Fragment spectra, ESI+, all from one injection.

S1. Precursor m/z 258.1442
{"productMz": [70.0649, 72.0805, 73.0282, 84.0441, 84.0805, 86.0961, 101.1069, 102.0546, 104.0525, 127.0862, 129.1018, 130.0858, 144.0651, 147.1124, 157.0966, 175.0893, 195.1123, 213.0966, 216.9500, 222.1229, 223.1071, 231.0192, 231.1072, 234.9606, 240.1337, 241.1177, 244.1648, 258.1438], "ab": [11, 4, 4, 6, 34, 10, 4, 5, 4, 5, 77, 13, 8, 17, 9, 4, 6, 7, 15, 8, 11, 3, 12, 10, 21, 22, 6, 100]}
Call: Composition C11H20N3O4+; not identified further. Class: Carboxylic acids and derivatives. RT 5.6 min.
Peaks:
- 258.1438 = precursor
- 241.1177 = C11H17N2O4+ loss of NH3
- 240.1337 = C11H18N3O3+ loss of H2O
- 223.1071 = C11H15N2O3+ loss of H2O + NH3
- 222.1229 = C11H16N3O2+ loss of 2 H2O
- 195.1123 = C10H15N2O2+ loss of CH5NO2
- 157.0966 = C7H13N2O2+
- 147.1124 = C6H15N2O2+
- 144.0651 = C6H10NO3+
- 130.0858 = C6H12NO2+
- 129.1018 = C6H13N2O+
- 127.0862 = C6H11N2O+
- 102.0546 = C4H8NO2+
- 101.1069 = C5H13N2+
- 86.0961 = C5H12N+
- 84.0805 = C5H10N+
- 84.0441 = C4H6NO+
- 73.0282 = C3H5O2+
- 72.0805 = C4H10N+
- 70.0649 = C4H8N+
Chance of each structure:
- 16% H-Glu-Lys-OH, NCCCCC(NC(=O)C(N)CCC(=O)O)C(=O)O as [M+H-H2O]+
- 5% PyroGlu-Lys, NCCCCC(NC(=O)C1CCC(=O)N1)C(=O)O as [M+H]+
- 79% none of these

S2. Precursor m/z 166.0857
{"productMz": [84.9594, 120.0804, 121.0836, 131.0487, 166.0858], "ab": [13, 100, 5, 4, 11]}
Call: C9H11NO2, seen as [M+H]+; assigned to Phenylalanine, NC(Cc1ccccc1)C(=O)O. Class: Carboxylic acids and derivatives. RT 5.6 min.
Peaks:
- 166.0858 = precursor
- 131.0487 = C9H7O+ loss of H2O + NH3
- 120.0804 = C8H10N+ phenylalanine immonium
Chance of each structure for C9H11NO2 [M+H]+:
- 91% Phenylalanine, NC(Cc1ccccc1)C(=O)O
- 9% none of these

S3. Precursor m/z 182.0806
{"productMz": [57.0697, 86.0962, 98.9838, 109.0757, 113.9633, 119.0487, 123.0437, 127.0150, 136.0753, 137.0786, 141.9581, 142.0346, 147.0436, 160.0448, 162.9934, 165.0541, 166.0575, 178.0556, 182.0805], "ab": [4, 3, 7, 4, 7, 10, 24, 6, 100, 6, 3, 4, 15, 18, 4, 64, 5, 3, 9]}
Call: Level 3: C9H11NO3 | [M+H]+ | Tyrosine or isomer | NC(Cc1ccc(O)cc1)C(=O)O. (Organic acids and derivatives / Carboxylic acids and derivatives). RT 5.7 min.
Peaks:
- 182.0805 = precursor
- 165.0541 = C9H9O3+ loss of NH3
- 147.0436 = C9H7O2+ loss of H2O + NH3
- 136.0753 = C8H10NO+ loss of CH2O2
- 123.0437 = C7H7O2+ loss of C2H5NO
- 119.0487 = C8H7O+ loss of CH5NO2

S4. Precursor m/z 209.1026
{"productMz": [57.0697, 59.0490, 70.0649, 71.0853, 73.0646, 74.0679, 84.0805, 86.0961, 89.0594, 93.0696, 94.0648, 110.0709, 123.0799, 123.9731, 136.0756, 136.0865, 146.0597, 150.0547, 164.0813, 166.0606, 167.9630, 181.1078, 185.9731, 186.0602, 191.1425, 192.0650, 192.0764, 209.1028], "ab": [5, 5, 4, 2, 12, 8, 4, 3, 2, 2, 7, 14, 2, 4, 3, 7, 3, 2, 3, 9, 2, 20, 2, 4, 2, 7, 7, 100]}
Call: Composition C9H13N4O2+; not identified further. Class: Carboxylic acids and derivatives. RT 5.8 min.
Peaks:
- 209.1028 = precursor
- 192.0764 = C9H10N3O2+ loss of NH3
- 181.1078 = C8H13N4O+ loss of CO
- 166.0606 = C7H8N3O2+ loss of C2H5N
- 164.0813 = C8H10N3O+ loss of CH3NO
- 150.0547 = C8H8NO2+ loss of CH5N3
- 136.0865 = C7H10N3+ loss of C2H3NO2
- 136.0756 = C8H10NO+ loss of CH3N3O
- 110.0709 = C5H8N3+ loss of C4H5NO2
- 94.0648 = C6H8N+
- 93.0696 = C7H9+
- 84.0805 = C5H10N+
- 73.0646 = C4H9O+
- 71.0853 = C5H11+
- 70.0649 = C4H8N+
- 59.0490 = C3H7O+
- 57.0697 = C4H9+

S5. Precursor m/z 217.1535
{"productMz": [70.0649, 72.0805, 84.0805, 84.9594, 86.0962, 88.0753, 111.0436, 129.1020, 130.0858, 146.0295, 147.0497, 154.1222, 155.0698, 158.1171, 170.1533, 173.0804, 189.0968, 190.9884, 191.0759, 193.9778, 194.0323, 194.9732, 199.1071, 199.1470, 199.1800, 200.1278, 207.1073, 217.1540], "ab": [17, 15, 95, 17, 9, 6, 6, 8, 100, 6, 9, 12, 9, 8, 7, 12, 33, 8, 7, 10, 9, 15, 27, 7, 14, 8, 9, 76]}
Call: C10H21N2O3+; most likely C10H20N2O3 as [M+H]+. No structure assigned. Class: Carboxylic acids and derivatives. RT 5.8 min.
Peaks:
- 217.1540 = precursor
- 200.1278 = C10H18NO3+ loss of NH3
- 158.1171 = C8H16NO2+ loss of C2H5NO
- 154.1222 = C9H16NO+ loss of CH5NO2
- 130.0858 = C6H12NO2+ loss of C4H9NO
- 129.1020 = C6H13N2O+ loss of C4H8O2
- 111.0436 = C6H7O2+
- 88.0753 = C4H10NO+
- 86.0962 = C5H12N+
- 84.0805 = C5H10N+
- 72.0805 = C4H10N+
- 70.0649 = C4H8N+

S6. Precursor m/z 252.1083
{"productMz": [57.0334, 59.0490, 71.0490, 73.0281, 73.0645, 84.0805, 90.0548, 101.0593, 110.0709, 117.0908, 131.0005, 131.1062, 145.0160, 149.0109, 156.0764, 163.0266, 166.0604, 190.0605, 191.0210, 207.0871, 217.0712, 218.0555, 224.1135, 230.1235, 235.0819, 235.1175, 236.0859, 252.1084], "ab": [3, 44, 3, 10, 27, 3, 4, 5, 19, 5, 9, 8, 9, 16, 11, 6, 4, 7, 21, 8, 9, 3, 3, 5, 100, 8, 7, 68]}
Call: Composition C10H14N5O3+; not identified further. Class: Carboxylic acids and derivatives. RT 6.2 min.
Peaks:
- 252.1084 = precursor
- 235.0819 = C10H11N4O3+ loss of NH3
- 217.0712 = C10H9N4O2+ loss of H2O + NH3
- 207.0871 = C9H11N4O2+ loss of CH3NO
- 190.0605 = C9H8N3O2+ loss of CH6N2O
- 166.0604 = C7H8N3O2+ loss of C3H6N2O
- 156.0764 = C6H10N3O2+ loss of C4H4N2O
- 110.0709 = C5H8N3+
- 101.0593 = C5H9O2+
- 73.0645 = C4H9O+
- 73.0281 = C3H5O2+
- 59.0490 = C3H7O+
Chance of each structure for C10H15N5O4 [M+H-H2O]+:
- 16% Asparaginyl-Histidine, NC(=O)CC(N)C(=O)NC(Cc1c[nH]cn1)C(=O)O
- 84% none of these

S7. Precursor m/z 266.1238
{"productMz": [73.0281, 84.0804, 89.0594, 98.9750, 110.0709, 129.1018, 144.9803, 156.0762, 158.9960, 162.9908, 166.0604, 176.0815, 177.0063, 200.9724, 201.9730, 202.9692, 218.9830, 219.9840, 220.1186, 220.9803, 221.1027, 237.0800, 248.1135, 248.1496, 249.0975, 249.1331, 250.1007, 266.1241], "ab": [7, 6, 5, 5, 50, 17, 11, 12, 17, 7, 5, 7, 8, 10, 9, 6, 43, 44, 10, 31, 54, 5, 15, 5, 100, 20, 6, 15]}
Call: C11H16N5O3+; most likely C11H15N5O3 as [M+H]+. No structure assigned. Class: Carboxylic acids and derivatives. RT 6.2 min.
Peaks:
- 266.1241 = precursor
- 249.0975 = C11H13N4O3+ loss of NH3
- 248.1135 = C11H14N5O2+ loss of H2O
- 221.1027 = C10H13N4O2+ loss of CH3NO
- 220.1186 = C10H14N5O+ loss of CH2O2
- 176.0815 = C9H10N3O+ loss of C2H6N2O2
- 166.0604 = C7H8N3O2+
- 156.0762 = C6H10N3O2+
- 129.1018 = C6H13N2O+
- 110.0709 = C5H8N3+
- 84.0804 = C5H10N+
- 73.0281 = C3H5O2+

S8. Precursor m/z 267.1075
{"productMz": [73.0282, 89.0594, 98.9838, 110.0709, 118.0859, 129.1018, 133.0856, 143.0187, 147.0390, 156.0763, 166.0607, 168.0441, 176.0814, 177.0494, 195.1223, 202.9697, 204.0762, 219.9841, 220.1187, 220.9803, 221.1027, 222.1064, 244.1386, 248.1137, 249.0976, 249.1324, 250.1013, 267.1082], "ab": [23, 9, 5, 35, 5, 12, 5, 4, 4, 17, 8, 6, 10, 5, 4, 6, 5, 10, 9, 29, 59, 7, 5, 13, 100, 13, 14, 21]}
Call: C11H15N4O4+; most likely C11H14N4O4 as [M+H]+. No structure assigned. Class: Carboxylic acids and derivatives. RT 6.3 min.
Peaks:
- 267.1082 = precursor
- 249.0976 = C11H13N4O3+ loss of H2O
- 221.1027 = C10H13N4O2+ loss of CH2O2
- 204.0762 = C10H10N3O2+ loss of CH5NO2
- 176.0814 = C9H10N3O+ loss of C2H5NO3
- 166.0607 = C7H8N3O2+
- 156.0763 = C6H10N3O2+
- 147.0390 = C4H7N2O4+
- 118.0859 = C5H12NO2+
- 110.0709 = C5H8N3+
- 89.0594 = C4H9O2+
- 73.0282 = C3H5O2+

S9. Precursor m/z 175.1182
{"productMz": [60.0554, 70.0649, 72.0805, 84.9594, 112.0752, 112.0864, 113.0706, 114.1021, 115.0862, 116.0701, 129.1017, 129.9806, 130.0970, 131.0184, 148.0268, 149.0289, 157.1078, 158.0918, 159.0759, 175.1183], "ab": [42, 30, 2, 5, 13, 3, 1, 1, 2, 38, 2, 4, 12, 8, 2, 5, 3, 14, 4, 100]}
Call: [M+H]+, C6H14N4O2, N=C(N)NCCCC(N)C(=O)O, Arginine [level 2] No standard was run, so an isomer is possible. (Carboxylic acids and derivatives). RT 6.4 min.
Peaks:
- 175.1183 = precursor
- 158.0918 = C6H12N3O2+ loss of NH3
- 157.1078 = C6H13N4O+ loss of H2O
- 130.0970 = C5H12N3O+ loss of CH3NO
- 116.0701 = C5H10NO2+ from *CCCC(N)C(=O)O
- 115.0862 = C5H11N2O+ loss of CH4N2O
- 114.1021 = C5H12N3+ loss of CH3NO2
- 113.0706 = C5H9N2O+ loss of CH6N2O
- 112.0864 = C5H10N3+ loss of CH5NO2
- 72.0805 = C4H10N+
- 70.0649 = C4H8N+

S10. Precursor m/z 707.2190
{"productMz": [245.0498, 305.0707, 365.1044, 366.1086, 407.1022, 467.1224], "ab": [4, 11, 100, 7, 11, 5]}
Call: Composition C24H44NaO22+; not identified further. Class: Organooxygen compounds. RT 6.6 min.
Peaks:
- 467.1224 = C14H27O17+
- 407.1022 = C12H23O15+
- 365.1044 = C12H22NaO11+
- 305.0707 = C8H17O12+
- 245.0498 = C6H13O10+

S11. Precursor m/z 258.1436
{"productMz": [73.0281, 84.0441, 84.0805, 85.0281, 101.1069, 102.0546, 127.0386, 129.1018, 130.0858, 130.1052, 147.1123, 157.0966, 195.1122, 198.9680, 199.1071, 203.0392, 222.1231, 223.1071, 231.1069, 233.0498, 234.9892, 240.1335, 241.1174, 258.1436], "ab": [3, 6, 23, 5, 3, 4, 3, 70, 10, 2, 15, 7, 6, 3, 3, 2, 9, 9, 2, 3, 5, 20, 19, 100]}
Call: Ion C11H20N3O4+; neutral C11H19N3O4, RDBE 4; structure open. RT 6.7 min.
Peaks:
- 258.1436 = precursor
- 241.1174 = C11H17N2O4+ loss of NH3
- 240.1335 = C11H18N3O3+ loss of H2O
- 223.1071 = C11H15N2O3+ loss of H2O + NH3
- 222.1231 = C11H16N3O2+ loss of 2 H2O
- 199.1071 = C9H15N2O3+ loss of C2H5NO
- 195.1122 = C10H15N2O2+ loss of CH5NO2
- 157.0966 = C7H13N2O2+
- 147.1123 = C6H15N2O2+
- 130.0858 = C6H12NO2+
- 129.1018 = C6H13N2O+
- 127.0386 = C6H7O3+
- 102.0546 = C4H8NO2+
- 101.1069 = C5H13N2+
- 85.0281 = C4H5O2+
- 84.0805 = C5H10N+
- 84.0441 = C4H6NO+
- 73.0281 = C3H5O2+

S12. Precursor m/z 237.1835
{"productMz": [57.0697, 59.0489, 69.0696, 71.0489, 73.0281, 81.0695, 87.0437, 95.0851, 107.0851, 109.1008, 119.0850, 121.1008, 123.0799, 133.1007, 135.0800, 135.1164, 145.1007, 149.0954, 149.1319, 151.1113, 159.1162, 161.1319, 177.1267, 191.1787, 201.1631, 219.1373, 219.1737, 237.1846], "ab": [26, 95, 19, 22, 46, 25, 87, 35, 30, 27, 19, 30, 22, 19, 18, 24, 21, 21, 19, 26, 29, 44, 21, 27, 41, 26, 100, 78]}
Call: C15H25O2+; most likely C15H24O2 as [M+H]+. No structure assigned. RT 6.9 min.
Peaks:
- 237.1846 = precursor
- 219.1737 = C15H23O+ loss of H2O
- 201.1631 = C15H21+ loss of 2 H2O
- 191.1787 = C14H23+ loss of CH2O2
- 177.1267 = C12H17O+ loss of C3H8O
- 161.1319 = C12H17+ loss of C3H8O2
- 159.1162 = C12H15+ loss of C3H10O2
- 151.1113 = C10H15O+ loss of C5H10O
- 149.1319 = C11H17+ loss of C4H8O2
- 149.0954 = C10H13O+ loss of C5H12O
- 135.1164 = C10H15+
- 135.0800 = C9H11O+
- 133.1007 = C10H13+
- 123.0799 = C8H11O+
- 121.1008 = C9H13+
- 119.0850 = C9H11+
- 109.1008 = C8H13+
- 107.0851 = C8H11+
- 95.0851 = C7H11+
- 87.0437 = C4H7O2+
- 81.0695 = C6H9+
- 73.0281 = C3H5O2+
- 71.0489 = C4H7O+
- 69.0696 = C5H9+
- 59.0489 = C3H7O+
- 57.0697 = C4H9+

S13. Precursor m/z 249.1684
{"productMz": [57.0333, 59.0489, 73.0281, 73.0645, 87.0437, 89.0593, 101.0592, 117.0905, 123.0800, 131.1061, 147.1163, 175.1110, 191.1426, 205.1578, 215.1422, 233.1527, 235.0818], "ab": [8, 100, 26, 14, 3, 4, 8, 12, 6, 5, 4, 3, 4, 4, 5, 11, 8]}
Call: Composition C12H25O5+; not identified further. RT 6.9 min.
Peaks:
- 131.1061 = C7H15O2+
- 123.0800 = C8H11O+
- 117.0905 = C6H13O2+
- 101.0592 = C5H9O2+
- 73.0645 = C4H9O+
- 73.0281 = C3H5O2+
- 59.0489 = C3H7O+
- 57.0333 = C3H5O+

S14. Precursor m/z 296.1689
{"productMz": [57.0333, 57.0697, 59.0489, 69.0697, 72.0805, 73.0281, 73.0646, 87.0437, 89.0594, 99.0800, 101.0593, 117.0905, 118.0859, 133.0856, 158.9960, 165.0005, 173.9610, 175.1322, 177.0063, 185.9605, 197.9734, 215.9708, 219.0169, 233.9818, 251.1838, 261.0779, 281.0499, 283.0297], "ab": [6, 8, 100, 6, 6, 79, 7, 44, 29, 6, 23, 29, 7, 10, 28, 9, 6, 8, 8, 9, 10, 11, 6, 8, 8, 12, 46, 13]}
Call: C12H26NO7+; most likely C12H22O7 as [M+NH4]+. No structure assigned. RT 7.0 min.
Peaks:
- 175.1322 = C9H19O3+
- 133.0856 = C6H13O3+
- 117.0905 = C6H13O2+
- 101.0593 = C5H9O2+
- 99.0800 = C6H11O+
- 89.0594 = C4H9O2+
- 87.0437 = C4H7O2+
- 73.0646 = C4H9O+
- 73.0281 = C3H5O2+
- 69.0697 = C5H9+
- 59.0489 = C3H7O+
- 57.0697 = C4H9+
- 57.0333 = C3H5O+

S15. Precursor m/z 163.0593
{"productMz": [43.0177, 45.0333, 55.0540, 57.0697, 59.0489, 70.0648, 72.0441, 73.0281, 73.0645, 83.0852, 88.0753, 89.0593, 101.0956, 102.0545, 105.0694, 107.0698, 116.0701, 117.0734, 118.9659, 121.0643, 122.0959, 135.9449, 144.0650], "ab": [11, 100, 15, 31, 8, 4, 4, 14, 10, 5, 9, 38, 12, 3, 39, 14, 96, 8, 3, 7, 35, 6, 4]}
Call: Composition C6H11O5+; not identified further. RT 7.1 min.
Peaks:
- 107.0698 = C4H11O3+ loss of C2O2
- 89.0593 = C4H9O2+ loss of C2H2O3
- 73.0645 = C4H9O+ loss of C2H2O4
- 73.0281 = C3H5O2+ loss of C3H6O3
- 59.0489 = C3H7O+
- 57.0697 = C4H9+
- 55.0540 = C4H7+
- 45.0333 = C2H5O+
- 43.0177 = C2H3O+

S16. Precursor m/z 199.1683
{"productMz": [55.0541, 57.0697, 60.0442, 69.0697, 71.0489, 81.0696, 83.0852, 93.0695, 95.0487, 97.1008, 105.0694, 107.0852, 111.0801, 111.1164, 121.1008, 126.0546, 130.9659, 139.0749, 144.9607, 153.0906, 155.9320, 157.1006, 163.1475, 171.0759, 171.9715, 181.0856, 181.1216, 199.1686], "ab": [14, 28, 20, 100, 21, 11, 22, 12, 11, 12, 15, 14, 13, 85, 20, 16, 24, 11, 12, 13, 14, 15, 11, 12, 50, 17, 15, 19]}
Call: Composition C12H23O2+; not identified further. RT 7.2 min.
Peaks:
- 199.1686 = precursor
- 163.1475 = C12H19+ loss of 2 H2O
- 121.1008 = C9H13+ loss of C3H10O2
- 111.1164 = C8H15+ loss of C4H8O2
- 111.0801 = C7H11O+ loss of C5H12O
- 107.0852 = C8H11+ loss of C4H12O2
- 105.0694 = C8H9+ loss of C4H14O2
- 97.1008 = C7H13+
- 95.0487 = C6H7O+
- 93.0695 = C7H9+
- 83.0852 = C6H11+
- 81.0696 = C6H9+
- 71.0489 = C4H7O+
- 69.0697 = C5H9+
- 57.0697 = C4H9+
- 55.0541 = C4H7+

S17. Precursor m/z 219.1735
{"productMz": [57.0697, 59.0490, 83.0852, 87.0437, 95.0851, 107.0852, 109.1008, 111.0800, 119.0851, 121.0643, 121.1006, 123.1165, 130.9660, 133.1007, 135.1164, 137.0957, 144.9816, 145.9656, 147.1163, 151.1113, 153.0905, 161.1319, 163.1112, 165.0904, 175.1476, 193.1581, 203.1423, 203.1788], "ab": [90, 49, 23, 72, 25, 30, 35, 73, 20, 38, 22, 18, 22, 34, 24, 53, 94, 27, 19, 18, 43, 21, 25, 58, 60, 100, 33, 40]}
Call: Composition C15H23O+; not identified further. RT 7.3 min.
Peaks:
- 203.1423 = C14H19O+ loss of CH4
- 193.1581 = C13H21O+ loss of C2H2
- 175.1476 = C13H19+ loss of C2H4O
- 163.1112 = C11H15O+ loss of C4H8
- 161.1319 = C12H17+ loss of C3H6O
- 151.1113 = C10H15O+ loss of C5H8
- 147.1163 = C11H15+ loss of C4H8O
- 137.0957 = C9H13O+ loss of C6H10
- 135.1164 = C10H15+ loss of C5H8O
- 133.1007 = C10H13+ loss of C5H10O
- 123.1165 = C9H15+ loss of C6H8O
- 121.1006 = C9H13+ loss of C6H10O
- 121.0643 = C8H9O+ loss of C7H14
- 119.0851 = C9H11+
- 111.0800 = C7H11O+
- 109.1008 = C8H13+
- 107.0852 = C8H11+
- 95.0851 = C7H11+
- 83.0852 = C6H11+
- 59.0490 = C3H7O+
- 57.0697 = C4H9+

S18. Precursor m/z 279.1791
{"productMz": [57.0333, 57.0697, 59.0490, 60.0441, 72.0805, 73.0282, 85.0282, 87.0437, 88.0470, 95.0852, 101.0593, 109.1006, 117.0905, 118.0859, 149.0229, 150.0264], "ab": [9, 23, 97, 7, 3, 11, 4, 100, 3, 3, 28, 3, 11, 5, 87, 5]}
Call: Composition C13H27O6+; not identified further. RT 7.5 min.
Peaks:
- 117.0905 = C6H13O2+
- 101.0593 = C5H9O2+
- 87.0437 = C4H7O2+
- 73.0282 = C3H5O2+
- 59.0490 = C3H7O+
- 57.0697 = C4H9+
- 57.0333 = C3H5O+

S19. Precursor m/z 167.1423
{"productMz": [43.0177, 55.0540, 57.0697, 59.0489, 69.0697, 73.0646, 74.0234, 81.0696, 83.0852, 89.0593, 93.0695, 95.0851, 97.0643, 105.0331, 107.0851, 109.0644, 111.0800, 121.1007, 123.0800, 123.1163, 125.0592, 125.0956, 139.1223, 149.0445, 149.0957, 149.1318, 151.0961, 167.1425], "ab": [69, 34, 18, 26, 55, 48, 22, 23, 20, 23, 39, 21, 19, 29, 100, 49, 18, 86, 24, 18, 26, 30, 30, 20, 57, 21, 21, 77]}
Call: Composition C11H19O+; not identified further. RT 7.5 min.
Peaks:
- 167.1425 = precursor
- 149.1318 = C11H17+ loss of H2O
- 125.0956 = C8H13O+ loss of C3H6
- 123.1163 = C9H15+ loss of C2H4O
- 123.0800 = C8H11O+ loss of C3H8
- 121.1007 = C9H13+ loss of C2H6O
- 111.0800 = C7H11O+ loss of C4H8
- 109.0644 = C7H9O+ loss of C4H10
- 107.0851 = C8H11+ loss of C3H8O
- 97.0643 = C6H9O+ loss of C5H10
- 95.0851 = C7H11+ loss of C4H8O
- 93.0695 = C7H9+ loss of C4H10O
- 83.0852 = C6H11+ loss of C5H8O
- 81.0696 = C6H9+ loss of C5H10O
- 73.0646 = C4H9O+ loss of C7H10
- 69.0697 = C5H9+ loss of C6H10O
- 59.0489 = C3H7O+
- 57.0697 = C4H9+
- 55.0540 = C4H7+
- 43.0177 = C2H3O+

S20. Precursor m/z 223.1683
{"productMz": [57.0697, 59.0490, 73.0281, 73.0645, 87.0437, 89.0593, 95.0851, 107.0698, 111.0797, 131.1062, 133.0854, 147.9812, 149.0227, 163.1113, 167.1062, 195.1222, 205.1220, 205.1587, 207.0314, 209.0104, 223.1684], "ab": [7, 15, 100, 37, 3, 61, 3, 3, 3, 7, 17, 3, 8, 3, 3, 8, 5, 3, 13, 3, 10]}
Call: C14H23O2+; most likely C14H22O2 as [M+H]+. No structure assigned. RT 7.5 min.
Peaks:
- 223.1684 = precursor
- 131.1062 = C7H15O2+ loss of C7H8
- 73.0645 = C4H9O+
- 73.0281 = C3H5O2+
- 59.0490 = C3H7O+
- 57.0697 = C4H9+

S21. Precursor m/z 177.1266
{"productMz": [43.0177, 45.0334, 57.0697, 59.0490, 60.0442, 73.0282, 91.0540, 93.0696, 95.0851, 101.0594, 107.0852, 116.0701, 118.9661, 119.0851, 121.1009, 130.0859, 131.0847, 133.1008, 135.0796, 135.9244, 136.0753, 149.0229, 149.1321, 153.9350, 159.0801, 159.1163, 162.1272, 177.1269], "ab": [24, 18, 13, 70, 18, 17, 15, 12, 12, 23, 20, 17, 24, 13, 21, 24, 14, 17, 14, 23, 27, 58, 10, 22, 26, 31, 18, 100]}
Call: Composition C12H17O+; not identified further. RT 7.5 min.
Peaks:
- 177.1269 = precursor
- 159.1163 = C12H15+ loss of H2O
- 149.1321 = C11H17+ loss of CO
- 135.0796 = C9H11O+ loss of C3H6
- 133.1008 = C10H13+ loss of C2H4O
- 131.0847 = C10H11+ loss of C2H6O
- 121.1009 = C9H13+ loss of C3H4O
- 119.0851 = C9H11+ loss of C3H6O
- 107.0852 = C8H11+ loss of C4H6O
- 95.0851 = C7H11+ loss of C5H6O
- 93.0696 = C7H9+ loss of C5H8O
- 91.0540 = C7H7+ loss of C5H10O
- 59.0490 = C3H7O+
- 57.0697 = C4H9+
- 45.0334 = C2H5O+
- 43.0177 = C2H3O+

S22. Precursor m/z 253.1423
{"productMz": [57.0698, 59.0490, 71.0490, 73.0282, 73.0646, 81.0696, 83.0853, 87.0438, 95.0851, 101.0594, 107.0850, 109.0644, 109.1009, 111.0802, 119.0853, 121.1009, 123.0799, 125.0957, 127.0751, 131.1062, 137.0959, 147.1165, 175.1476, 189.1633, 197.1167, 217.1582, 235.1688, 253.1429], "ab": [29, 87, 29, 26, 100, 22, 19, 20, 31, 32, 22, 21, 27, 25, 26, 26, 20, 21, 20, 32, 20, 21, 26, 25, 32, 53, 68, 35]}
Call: C14H21O4+; most likely C14H20O4 as [M+H]+. No structure assigned. RT 7.5 min.
Peaks:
- 253.1429 = precursor
- 197.1167 = C11H17O3+ loss of C3H4O
- 175.1476 = C13H19+ loss of CH2O4
- 147.1165 = C11H15+
- 137.0959 = C9H13O+
- 131.1062 = C7H15O2+
- 127.0751 = C7H11O2+
- 125.0957 = C8H13O+
- 123.0799 = C8H11O+
- 121.1009 = C9H13+
- 119.0853 = C9H11+
- 111.0802 = C7H11O+
- 109.1009 = C8H13+
- 109.0644 = C7H9O+
- 107.0850 = C8H11+
- 101.0594 = C5H9O2+
- 95.0851 = C7H11+
- 87.0438 = C4H7O2+
- 83.0853 = C6H11+
- 81.0696 = C6H9+
- 73.0646 = C4H9O+
- 73.0282 = C3H5O2+
- 71.0490 = C4H7O+
- 59.0490 = C3H7O+
- 57.0698 = C4H9+

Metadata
Organism or sample type: Archangium primigenium
Instrument: Orbitrap Fusion
Method: Orbitrap Fusion
Project: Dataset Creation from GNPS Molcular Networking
